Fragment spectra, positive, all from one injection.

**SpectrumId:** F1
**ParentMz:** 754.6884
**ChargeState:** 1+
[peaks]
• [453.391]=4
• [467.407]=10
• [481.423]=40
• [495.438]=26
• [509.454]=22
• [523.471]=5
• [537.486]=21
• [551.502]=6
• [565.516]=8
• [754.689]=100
Lipid: TG 43:0 (C46H88O6, [M+NH4]+). RT = 10.0 min.
Fragment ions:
  754.689 = C46H92NO6+ (precursor)
  565.516 = C36H69O4+
  551.502 = C35H67O4+
  537.486 = C34H65O4+
  523.471 = C33H63O4+
  509.454 = C32H61O4+
  495.438 = C31H59O4+
  481.423 = C30H57O4+
  467.407 = C29H55O4+
  453.391 = C28H53O4+

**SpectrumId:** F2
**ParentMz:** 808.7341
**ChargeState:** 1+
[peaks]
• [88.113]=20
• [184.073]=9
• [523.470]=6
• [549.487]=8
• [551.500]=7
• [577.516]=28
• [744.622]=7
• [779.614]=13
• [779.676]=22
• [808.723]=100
Level 4: C50H98NO6+. RT = 9.6 min.
Fragment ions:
  577.516 = C37H69O4+
  551.500 = C35H67O4+
  549.487 = C35H65O4+
  523.470 = C33H63O4+
  184.073 = C9H12O4+•
  88.113 = C5H14N+

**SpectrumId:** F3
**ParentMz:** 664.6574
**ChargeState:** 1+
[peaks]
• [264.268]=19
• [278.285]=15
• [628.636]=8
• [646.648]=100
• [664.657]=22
Ion C43H86NO3+, likely [M+H]+ of C43H85NO3; structure open. Likely class: Sphingolipids. RT = 9.1 min.
Fragment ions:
  664.657 = C43H86NO3+ (precursor)
  646.648 = C43H84NO2+
  628.636 = C43H82NO+
  278.285 = C19H36N+
  264.268 = C18H34N+

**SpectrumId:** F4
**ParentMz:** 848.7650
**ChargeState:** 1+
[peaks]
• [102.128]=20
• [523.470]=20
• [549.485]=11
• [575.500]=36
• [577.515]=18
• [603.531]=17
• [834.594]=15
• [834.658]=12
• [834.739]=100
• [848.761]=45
Precursor ion composition C53H102NO6+; no structure assigned. RT = 9.6 min.
Fragment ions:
  549.485 = C35H65O4+
  523.470 = C33H63O4+
  102.128 = C6H16N+

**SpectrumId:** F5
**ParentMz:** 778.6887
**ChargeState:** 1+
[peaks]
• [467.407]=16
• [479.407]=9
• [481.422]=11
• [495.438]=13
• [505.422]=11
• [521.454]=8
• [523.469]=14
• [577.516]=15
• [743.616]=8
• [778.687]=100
Lipid: TG 45:2 (C48H88O6, [M+NH4]+). Only the total of carbons and double bonds is known. RT = 9.8 min.
Fragment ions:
  778.687 = C48H92NO6+ (precursor)
  523.469 = C33H63O4+
  521.454 = C33H61O4+
  495.438 = C31H59O4+
  467.407 = C29H55O4+

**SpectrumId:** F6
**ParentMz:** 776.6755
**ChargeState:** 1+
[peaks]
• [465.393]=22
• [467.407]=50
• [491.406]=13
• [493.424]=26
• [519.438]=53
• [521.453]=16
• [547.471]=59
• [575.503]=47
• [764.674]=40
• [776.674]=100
Composition C48H90NO6+; not identified further. RT = 9.6 min.
Fragment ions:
  776.674 = C48H90NO6+ (precursor)
  575.503 = C37H67O4+
  547.471 = C35H63O4+
  493.424 = C31H57O4+
  467.407 = C29H55O4+
  465.393 = C29H53O4+

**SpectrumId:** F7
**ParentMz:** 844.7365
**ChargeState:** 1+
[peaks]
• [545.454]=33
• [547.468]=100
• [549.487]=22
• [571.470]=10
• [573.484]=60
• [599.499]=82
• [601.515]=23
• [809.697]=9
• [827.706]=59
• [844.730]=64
Precursor ion composition C53H98NO6+; no structure assigned. RT = 10.0 min.
Fragment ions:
  844.730 = C53H98NO6+ (precursor)
  809.697 = C53H93O5+
  571.470 = C37H63O4+
  549.487 = C35H65O4+
  545.454 = C35H61O4+

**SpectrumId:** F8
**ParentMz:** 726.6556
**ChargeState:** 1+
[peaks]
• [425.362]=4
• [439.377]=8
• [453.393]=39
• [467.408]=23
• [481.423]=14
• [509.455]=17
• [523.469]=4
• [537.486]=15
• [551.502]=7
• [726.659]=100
Lipid: TG 41:0 (C44H84O6, [M+NH4]+). RT = 9.7 min.
Fragment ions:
  726.659 = C44H88NO6+ (precursor)
  551.502 = C35H67O4+
  537.486 = C34H65O4+
  509.455 = C32H61O4+
  481.423 = C30H57O4+
  467.408 = C29H55O4+
  453.393 = C28H53O4+
  439.377 = C27H51O4+
  425.362 = C26H49O4+

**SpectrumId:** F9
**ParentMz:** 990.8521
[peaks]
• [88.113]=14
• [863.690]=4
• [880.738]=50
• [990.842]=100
Unknown. RT = 10.1 min

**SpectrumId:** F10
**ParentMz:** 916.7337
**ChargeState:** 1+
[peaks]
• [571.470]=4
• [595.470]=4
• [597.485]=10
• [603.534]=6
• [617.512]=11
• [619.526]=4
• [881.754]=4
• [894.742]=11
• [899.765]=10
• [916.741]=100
Lipid: TG 56:10 (C59H94O6, [M+NH4]+). RT = 9.7 min.
Fragment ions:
  916.741 = C59H98NO6+ (precursor)
  617.512 = C39H69O5+
  603.534 = C39H71O4+
  597.485 = C39H65O4+
  595.470 = C39H63O4+
  571.470 = C37H63O4+

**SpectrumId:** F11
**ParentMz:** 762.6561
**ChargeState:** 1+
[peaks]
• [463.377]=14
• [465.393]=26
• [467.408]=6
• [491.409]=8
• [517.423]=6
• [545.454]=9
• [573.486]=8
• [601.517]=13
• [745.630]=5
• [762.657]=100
Lipid: TG 44:3 (C47H84O6, [M+NH4]+). RT = 9.4 min.
Fragment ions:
  762.657 = C47H88NO6+ (precursor)
  745.630 = C47H85O6+
  601.517 = C39H69O4+
  573.486 = C37H65O4+
  545.454 = C35H61O4+
  517.423 = C33H57O4+
  491.409 = C31H55O4+
  467.408 = C29H55O4+
  465.393 = C29H53O4+
  463.377 = C29H51O4+

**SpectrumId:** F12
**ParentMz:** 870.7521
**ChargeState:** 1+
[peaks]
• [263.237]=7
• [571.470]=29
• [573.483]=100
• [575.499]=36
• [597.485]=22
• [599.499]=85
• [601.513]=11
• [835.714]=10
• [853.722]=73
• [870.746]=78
Precursor ion composition C55H100NO6+; no structure assigned. RT = 10.0 min.
Fragment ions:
  870.746 = C55H100NO6+ (precursor)
  835.714 = C55H95O5+
  597.485 = C39H65O4+
  571.470 = C37H63O4+
  263.237 = C18H31O+

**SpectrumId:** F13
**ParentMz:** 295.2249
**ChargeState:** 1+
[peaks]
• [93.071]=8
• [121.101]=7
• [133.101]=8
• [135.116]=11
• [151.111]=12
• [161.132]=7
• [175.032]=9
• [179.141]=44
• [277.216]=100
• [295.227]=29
Ion C18H31O3+, likely [M+H]+ of C18H30O3; structure open. RT = 9.6 min.
Fragment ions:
  295.227 = C18H31O3+ (precursor)
  277.216 = C18H29O2+
  161.132 = C12H17+
  151.111 = C10H15O+
  133.101 = C10H13+
  121.101 = C9H13+
  93.071 = C7H9+

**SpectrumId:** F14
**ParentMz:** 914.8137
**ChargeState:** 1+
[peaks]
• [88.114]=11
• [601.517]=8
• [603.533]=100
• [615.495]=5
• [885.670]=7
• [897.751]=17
Ion C58H108NO6+, likely [M+NH4]+ of C58H104O6; structure open. Likely class: Glycerolipids. RT = 10.0 min.
Fragment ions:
  615.495 = C39H67O5+
  603.533 = C39H71O4+
  601.517 = C39H69O4+

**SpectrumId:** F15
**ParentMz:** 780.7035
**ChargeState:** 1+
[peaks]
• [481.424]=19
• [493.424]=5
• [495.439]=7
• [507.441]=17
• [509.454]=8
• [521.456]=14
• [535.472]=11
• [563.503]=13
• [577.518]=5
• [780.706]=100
triacylglycerol; TG 45:1; C48H90O6; [M+NH4]+. RT = 10.0 min.
Fragment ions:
  780.706 = C48H94NO6+ (precursor)
  577.518 = C37H69O4+
  563.503 = C36H67O4+
  535.472 = C34H63O4+
  521.456 = C33H61O4+
  509.454 = C32H61O4+
  507.441 = C32H59O4+
  495.439 = C31H59O4+
  493.424 = C31H57O4+
  481.424 = C30H57O4+

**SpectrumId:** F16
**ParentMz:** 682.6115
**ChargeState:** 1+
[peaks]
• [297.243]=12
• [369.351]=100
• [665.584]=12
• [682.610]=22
Composition C45H80NO3+; not identified further. Likely class: Steroids and steroid derivatives. RT = 9.7 min.
Fragment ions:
  682.610 = C45H80NO3+ (precursor)
  665.584 = C45H77O3+
  369.351 = C27H45+
  297.243 = C18H33O3+

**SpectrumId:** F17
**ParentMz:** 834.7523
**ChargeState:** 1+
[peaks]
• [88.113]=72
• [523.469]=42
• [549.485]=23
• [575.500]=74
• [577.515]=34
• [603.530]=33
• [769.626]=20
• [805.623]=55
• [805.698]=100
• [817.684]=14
The ion is best explained as C52H100NO6+. RT = 9.6 min.
Fragment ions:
  575.500 = C37H67O4+
  549.485 = C35H65O4+
  88.113 = C5H14N+

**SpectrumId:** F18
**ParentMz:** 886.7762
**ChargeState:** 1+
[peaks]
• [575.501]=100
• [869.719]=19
Ion C56H104NO6+, likely [M+NH4]+ of C56H100O6; structure open. Likely class: Glycerolipids. RT = 9.8 min.
Fragment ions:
  575.501 = C37H67O4+

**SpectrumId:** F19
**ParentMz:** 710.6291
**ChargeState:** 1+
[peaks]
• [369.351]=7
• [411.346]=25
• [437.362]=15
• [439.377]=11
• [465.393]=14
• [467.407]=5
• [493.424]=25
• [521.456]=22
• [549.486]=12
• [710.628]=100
triacylglycerol; TG 40:1; C43H80O6; [M+NH4]+. RT = 9.2 min.
Fragment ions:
  710.628 = C43H84NO6+ (precursor)
  549.486 = C35H65O4+
  521.456 = C33H61O4+
  493.424 = C31H57O4+
  467.407 = C29H55O4+
  465.393 = C29H53O4+
  439.377 = C27H51O4+
  437.362 = C27H49O4+
  411.346 = C25H47O4+
  369.351 = C27H45+

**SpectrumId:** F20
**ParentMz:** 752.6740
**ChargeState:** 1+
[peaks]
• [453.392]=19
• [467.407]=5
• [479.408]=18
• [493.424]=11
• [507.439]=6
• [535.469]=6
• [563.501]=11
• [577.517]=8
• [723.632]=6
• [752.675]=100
Composition C46H90NO6+; not identified further. Likely class: Glycerolipids. RT = 9.7 min.
Fragment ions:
  752.675 = C46H90NO6+ (precursor)
  577.517 = C37H69O4+
  563.501 = C36H67O4+
  507.439 = C32H59O4+
  493.424 = C31H57O4+
  479.408 = C30H55O4+
  467.407 = C29H55O4+
  453.392 = C28H53O4+

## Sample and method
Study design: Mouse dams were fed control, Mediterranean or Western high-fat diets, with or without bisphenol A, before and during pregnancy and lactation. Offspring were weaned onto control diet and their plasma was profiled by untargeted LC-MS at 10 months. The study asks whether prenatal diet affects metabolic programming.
Run type: pooled QC
Title: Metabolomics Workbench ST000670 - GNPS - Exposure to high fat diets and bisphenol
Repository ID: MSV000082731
